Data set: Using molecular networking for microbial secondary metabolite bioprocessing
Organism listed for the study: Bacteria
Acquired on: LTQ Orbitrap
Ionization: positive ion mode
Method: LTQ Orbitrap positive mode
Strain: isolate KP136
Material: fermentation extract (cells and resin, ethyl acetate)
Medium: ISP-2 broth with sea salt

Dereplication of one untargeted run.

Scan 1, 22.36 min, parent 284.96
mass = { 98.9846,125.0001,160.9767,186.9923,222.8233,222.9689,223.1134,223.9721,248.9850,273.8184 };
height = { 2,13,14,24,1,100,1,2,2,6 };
ion = ["","","","","","","","","C6H12Cl2O4P+",""]
Annotation: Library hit: Tris(2-chloroethyl) phosphate; C6H12Cl3O4P; [M+H]+; O=P(OCCCl)(OCCCl)OCCCl. Class: Organic acids and derivatives / Organic phosphoric acids and derivatives.

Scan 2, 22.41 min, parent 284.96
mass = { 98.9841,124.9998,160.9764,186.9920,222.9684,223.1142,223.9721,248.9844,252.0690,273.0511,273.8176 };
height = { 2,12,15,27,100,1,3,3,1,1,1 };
ion = ["","","","","","","","C6H12Cl2O4P+","","",""]
Annotation: Tris(2-chloroethyl) phosphate, C6H12Cl3O4P, [M+H]+, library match (level 2). SMILES ClCCOP(=O)(OCCCl)OCCCl. (Organic phosphoric acids and derivatives)

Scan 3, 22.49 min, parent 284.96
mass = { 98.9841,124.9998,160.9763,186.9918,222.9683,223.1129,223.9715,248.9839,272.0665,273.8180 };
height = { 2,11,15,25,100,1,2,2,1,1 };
ion = ["","","","","","","","C6H12Cl2O4P+","",""]
Annotation: Tris(2-chloroethyl) phosphate, C6H12Cl3O4P, [M+H]+, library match (level 2). SMILES O=P(OCCCl)(OCCCl)OCCCl. Compound class: Organic acids and derivatives / Organic phosphoric acids and derivatives.

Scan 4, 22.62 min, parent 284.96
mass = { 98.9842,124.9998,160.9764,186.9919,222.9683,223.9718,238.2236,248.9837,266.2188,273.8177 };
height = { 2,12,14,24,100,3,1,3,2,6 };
ion = ["","","","","","","","C6H12Cl2O4P+","",""]
Annotation: [M+H]+, C6H12Cl3O4P, O=P(OCCCl)(OCCCl)OCCCl, Tris(2-chloroethyl) phosphate [level 2]

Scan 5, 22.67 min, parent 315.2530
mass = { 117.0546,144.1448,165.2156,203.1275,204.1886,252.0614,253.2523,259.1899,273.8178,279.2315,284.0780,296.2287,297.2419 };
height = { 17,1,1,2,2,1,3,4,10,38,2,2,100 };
ion = ["","","","C10H19O4+","","","","C14H27O4+","","C18H31O2+","","","C18H33O3+"]
Annotation: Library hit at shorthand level: FA 18:1;O2 | C18H34O4 | [M+H]+. Compound class: fatty acid.

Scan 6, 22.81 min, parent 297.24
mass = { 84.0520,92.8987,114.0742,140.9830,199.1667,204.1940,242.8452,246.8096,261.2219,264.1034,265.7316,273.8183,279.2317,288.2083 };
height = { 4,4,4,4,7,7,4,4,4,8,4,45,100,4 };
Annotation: Not annotated.

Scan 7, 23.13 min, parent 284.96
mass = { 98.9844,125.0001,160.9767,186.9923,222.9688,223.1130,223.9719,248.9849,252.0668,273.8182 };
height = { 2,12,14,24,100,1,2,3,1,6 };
ion = ["","","","","","","","C6H12Cl2O4P+","",""]
Annotation: [M+H]+, C6H12Cl3O4P, O=P(OCCCl)(OCCCl)OCCCl, Tris(2-chloroethyl) phosphate [level 2]. Compound class: Organic phosphoric acids and derivatives.

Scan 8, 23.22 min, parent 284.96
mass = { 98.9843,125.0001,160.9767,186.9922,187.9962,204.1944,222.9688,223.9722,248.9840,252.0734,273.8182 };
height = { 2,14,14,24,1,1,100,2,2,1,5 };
ion = ["","","","","","","","","C6H12Cl2O4P+","",""]
Annotation: [M+H]+ of Tris(2-chloroethyl) phosphate (C6H12Cl3O4P); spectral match. O=P(OCCCl)(OCCCl)OCCCl

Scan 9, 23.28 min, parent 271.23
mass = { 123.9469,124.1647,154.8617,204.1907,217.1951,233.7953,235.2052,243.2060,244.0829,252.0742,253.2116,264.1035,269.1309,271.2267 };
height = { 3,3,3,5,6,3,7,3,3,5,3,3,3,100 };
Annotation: Unassigned.

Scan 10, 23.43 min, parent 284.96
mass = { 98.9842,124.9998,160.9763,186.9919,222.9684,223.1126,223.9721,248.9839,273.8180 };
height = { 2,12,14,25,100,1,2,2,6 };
ion = ["","","","","","","","C6H12Cl2O4P+",""]
Annotation: C6H12Cl3O4P, seen as [M+H]+. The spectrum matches Tris(2-chloroethyl) phosphate, O=P(OCCCl)(OCCCl)OCCCl (MSI level 2). Class: Organic acids and derivatives / Organic phosphoric acids and derivatives.

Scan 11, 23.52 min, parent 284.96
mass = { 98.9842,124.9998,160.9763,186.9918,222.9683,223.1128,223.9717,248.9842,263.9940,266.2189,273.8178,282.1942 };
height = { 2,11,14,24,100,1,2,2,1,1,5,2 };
ion = ["","","","","","","","C6H12Cl2O4P+","","","",""]
Annotation: C6H12Cl3O4P, seen as [M+H]+. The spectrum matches Tris(2-chloroethyl) phosphate, O=P(OCCCl)(OCCCl)OCCCl (MSI level 2).

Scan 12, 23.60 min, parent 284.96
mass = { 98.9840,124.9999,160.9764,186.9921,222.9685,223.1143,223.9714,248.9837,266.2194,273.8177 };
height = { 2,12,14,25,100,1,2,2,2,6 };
ion = ["","","","","","","","C6H12Cl2O4P+","",""]
Annotation: Level 2: Tris(2-chloroethyl) phosphate | C6H12Cl3O4P | [M+H]+ | ClCCOP(=O)(OCCCl)OCCCl. (Organic acids and derivatives / Organic phosphoric acids and derivatives)

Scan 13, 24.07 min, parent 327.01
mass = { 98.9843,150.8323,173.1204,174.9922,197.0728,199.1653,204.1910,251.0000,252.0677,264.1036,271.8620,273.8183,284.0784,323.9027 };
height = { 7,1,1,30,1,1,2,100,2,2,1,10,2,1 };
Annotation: Unknown.

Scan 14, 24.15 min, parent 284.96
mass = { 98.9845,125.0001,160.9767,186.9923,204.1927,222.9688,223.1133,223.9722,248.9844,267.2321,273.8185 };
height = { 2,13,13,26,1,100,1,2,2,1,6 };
ion = ["","","","","","","","","C6H12Cl2O4P+","",""]
Annotation: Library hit: Tris(2-chloroethyl) phosphate; C6H12Cl3O4P; [M+H]+; O=P(OCCCl)(OCCCl)OCCCl.

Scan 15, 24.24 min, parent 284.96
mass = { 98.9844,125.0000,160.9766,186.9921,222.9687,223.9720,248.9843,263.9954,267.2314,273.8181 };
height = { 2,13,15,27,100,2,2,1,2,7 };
ion = ["","","","","","","C6H12Cl2O4P+","","",""]
Annotation: Level 2: Tris(2-chloroethyl) phosphate | C6H12Cl3O4P | [M+H]+ | O=P(OCCCl)(OCCCl)OCCCl. Compound class: Organic phosphoric acids and derivatives.

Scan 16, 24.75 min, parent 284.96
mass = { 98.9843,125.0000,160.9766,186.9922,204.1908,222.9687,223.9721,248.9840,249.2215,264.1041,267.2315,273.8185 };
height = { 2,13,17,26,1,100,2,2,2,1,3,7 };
ion = ["","","","","","","","C6H12Cl2O4P+","","","",""]
Annotation: Tris(2-chloroethyl) phosphate, C6H12Cl3O4P, [M+H]+, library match (level 2). SMILES O(CCCl)P(=O)(OCCCl)OCCCl

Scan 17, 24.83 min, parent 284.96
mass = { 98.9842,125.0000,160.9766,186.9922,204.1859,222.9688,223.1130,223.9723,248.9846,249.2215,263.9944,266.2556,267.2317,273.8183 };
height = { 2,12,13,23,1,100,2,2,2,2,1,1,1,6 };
ion = ["","","","","","","","","C6H12Cl2O4P+","","","","",""]
Annotation: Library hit: Tris(2-chloroethyl) phosphate; C6H12Cl3O4P; [M+H]+; O=P(OCCCl)(OCCCl)OCCCl.

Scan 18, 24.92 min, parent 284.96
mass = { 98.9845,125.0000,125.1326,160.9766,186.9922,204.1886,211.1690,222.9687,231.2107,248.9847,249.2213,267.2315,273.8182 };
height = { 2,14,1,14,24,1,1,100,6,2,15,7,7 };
ion = ["","","","","","","","","","C6H12Cl2O4P+","","",""]
Annotation: Level 2: Tris(2-chloroethyl) phosphate | C6H12Cl3O4P | [M+H]+ | O(CCCl)P(=O)(OCCCl)OCCCl. Belongs to Organic phosphoric acids and derivatives.

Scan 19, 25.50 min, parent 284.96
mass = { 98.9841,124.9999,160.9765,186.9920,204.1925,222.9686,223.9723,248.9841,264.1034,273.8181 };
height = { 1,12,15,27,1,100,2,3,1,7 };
ion = ["","","","","","","","C6H12Cl2O4P+","",""]
Annotation: C6H12Cl3O4P, seen as [M+H]+. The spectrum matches Tris(2-chloroethyl) phosphate, C(Cl)COP(=O)(OCCCl)OCCCl (MSI level 2). (Organic acids and derivatives / Organic phosphoric acids and derivatives)

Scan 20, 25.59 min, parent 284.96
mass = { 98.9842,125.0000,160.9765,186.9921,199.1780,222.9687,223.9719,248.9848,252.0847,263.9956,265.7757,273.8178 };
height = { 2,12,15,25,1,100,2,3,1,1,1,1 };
ion = ["","","","","","","","C6H12Cl2O4P+","","","",""]
Annotation: Tris(2-chloroethyl) phosphate, C6H12Cl3O4P, [M+H]+, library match (level 2). SMILES O=P(OCCCl)(OCCCl)OCCCl. Compound class: Organic acids and derivatives / Organic phosphoric acids and derivatives.

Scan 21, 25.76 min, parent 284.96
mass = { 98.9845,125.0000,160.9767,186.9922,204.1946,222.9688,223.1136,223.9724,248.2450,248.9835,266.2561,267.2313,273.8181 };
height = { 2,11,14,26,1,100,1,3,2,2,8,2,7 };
ion = ["","","","","","","","","","C6H12Cl2O4P+","","",""]
Annotation: Putatively Tris(2-chloroethyl) phosphate (C6H12Cl3O4P, [M+H]+): O=P(OCCCl)(OCCCl)OCCCl

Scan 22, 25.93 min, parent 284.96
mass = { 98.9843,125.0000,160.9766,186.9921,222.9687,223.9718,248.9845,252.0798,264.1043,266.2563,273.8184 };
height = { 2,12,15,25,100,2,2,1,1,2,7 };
ion = ["","","","","","","C6H12Cl2O4P+","","","",""]
Annotation: [M+H]+, C6H12Cl3O4P, O=P(OCCCl)(OCCCl)OCCCl, Tris(2-chloroethyl) phosphate [level 2]

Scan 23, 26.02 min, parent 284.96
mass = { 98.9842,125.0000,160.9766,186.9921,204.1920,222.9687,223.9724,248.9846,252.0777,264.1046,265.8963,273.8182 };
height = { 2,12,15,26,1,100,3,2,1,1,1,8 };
ion = ["","","","","","","","C6H12Cl2O4P+","","","",""]
Annotation: C6H12Cl3O4P, seen as [M+H]+. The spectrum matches Tris(2-chloroethyl) phosphate, O=P(OCCCl)(OCCCl)OCCCl (MSI level 2).

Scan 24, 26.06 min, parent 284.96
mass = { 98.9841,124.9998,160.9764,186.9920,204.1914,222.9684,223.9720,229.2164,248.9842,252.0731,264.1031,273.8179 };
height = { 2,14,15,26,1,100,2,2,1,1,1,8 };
ion = ["","","","","","","","","C6H12Cl2O4P+","","",""]
Annotation: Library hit: Tris(2-chloroethyl) phosphate; C6H12Cl3O4P; [M+H]+; O=P(OCCCl)(OCCCl)OCCCl.

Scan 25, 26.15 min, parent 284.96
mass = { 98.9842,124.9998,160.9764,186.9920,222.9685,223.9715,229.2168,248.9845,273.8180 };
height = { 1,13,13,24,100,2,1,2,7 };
ion = ["","","","","","","","C6H12Cl2O4P+",""]
Annotation: [M+H]+, C6H12Cl3O4P, O=P(OCCCl)(OCCCl)OCCCl, Tris(2-chloroethyl) phosphate [level 2]

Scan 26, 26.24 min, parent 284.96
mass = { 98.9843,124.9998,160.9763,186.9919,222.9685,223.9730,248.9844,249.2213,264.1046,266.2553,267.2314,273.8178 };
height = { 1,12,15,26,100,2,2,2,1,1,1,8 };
ion = ["","","","","","","C6H12Cl2O4P+","","","","",""]
Annotation: Putatively Tris(2-chloroethyl) phosphate (C6H12Cl3O4P, [M+H]+): O=P(OCCCl)(OCCCl)OCCCl. Compound class: Organic phosphoric acids and derivatives.

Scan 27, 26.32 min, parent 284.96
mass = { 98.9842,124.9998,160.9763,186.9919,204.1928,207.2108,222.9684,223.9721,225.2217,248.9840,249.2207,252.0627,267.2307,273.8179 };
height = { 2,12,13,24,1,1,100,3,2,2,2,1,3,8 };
ion = ["","","","","","","","","","C6H12Cl2O4P+","","","",""]
Annotation: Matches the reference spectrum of Tris(2-chloroethyl) phosphate. Formula C6H12Cl3O4P, ion [M+H]+, structure O=P(OCCCl)(OCCCl)OCCCl.

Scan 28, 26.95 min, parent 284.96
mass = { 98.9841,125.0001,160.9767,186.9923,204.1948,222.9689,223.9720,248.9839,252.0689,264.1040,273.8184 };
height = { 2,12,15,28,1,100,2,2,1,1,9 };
ion = ["","","","","","","","C6H12Cl2O4P+","","",""]
Annotation: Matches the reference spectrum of Tris(2-chloroethyl) phosphate. Formula C6H12Cl3O4P, ion [M+H]+, structure C(Cl)COP(=O)(OCCCl)OCCCl.

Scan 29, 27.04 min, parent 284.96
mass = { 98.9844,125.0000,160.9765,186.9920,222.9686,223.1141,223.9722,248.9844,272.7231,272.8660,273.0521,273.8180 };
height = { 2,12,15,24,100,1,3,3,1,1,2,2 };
ion = ["","","","","","","","C6H12Cl2O4P+","","","",""]
Annotation: Tris(2-chloroethyl) phosphate, C6H12Cl3O4P, [M+H]+, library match (level 2). SMILES O=P(OCCCl)(OCCCl)OCCCl

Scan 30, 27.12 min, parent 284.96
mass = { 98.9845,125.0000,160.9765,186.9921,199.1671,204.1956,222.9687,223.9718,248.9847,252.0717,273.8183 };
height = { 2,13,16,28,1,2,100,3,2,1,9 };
ion = ["","","","","","","","","C6H12Cl2O4P+","",""]
Annotation: [M+H]+, C6H12Cl3O4P, O(CCCl)P(=O)(OCCCl)OCCCl, Tris(2-chloroethyl) phosphate [level 2]. (Organic acids and derivatives > Organic phosphoric acids and derivatives)
